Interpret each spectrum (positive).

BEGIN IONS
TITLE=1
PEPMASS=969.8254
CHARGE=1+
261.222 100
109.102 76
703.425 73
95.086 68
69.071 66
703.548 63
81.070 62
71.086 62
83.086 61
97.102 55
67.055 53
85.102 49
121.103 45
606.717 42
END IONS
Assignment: Ion formula probably C60H114KO6+. Elutes at 16.8 min.

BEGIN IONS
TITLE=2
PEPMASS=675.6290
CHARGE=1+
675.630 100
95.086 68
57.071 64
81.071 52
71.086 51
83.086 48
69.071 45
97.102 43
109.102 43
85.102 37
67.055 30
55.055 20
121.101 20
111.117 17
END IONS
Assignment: The ion is C44H83O4+. Confidence 0.92. Elutes at 16.8 min.

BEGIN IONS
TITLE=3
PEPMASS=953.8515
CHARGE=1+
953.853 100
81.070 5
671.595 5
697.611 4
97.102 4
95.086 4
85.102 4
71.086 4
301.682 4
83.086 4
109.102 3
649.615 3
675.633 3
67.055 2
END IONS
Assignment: Ion formula probably C60H114NaO6+. Elutes at 16.8 min.

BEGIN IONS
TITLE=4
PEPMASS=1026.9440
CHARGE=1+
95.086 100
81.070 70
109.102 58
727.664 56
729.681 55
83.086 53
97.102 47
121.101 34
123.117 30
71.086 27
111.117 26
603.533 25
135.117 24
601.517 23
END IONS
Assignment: Likely formula C66H120O6 ([M+NH4]+, ion C66H124NO6+). Confidence 0.93. Elutes at 16.8 min.

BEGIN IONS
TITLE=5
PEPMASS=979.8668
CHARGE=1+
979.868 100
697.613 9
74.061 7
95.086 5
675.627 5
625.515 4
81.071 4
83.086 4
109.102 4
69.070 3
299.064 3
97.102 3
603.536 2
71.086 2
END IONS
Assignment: Ion formula probably C62H116NaO6+. Elutes at 16.8 min.

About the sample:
Organism: Danio rerio
Mass spectrometer: Thermo Q Exactive HF-X Orbitrap
Preparation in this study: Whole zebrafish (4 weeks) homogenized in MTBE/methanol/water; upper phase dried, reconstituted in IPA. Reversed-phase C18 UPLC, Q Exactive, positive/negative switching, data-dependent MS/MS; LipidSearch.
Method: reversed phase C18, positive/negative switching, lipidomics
Genotype: tango2 mutant
Time: 4 weeks
Material: muscle
Sample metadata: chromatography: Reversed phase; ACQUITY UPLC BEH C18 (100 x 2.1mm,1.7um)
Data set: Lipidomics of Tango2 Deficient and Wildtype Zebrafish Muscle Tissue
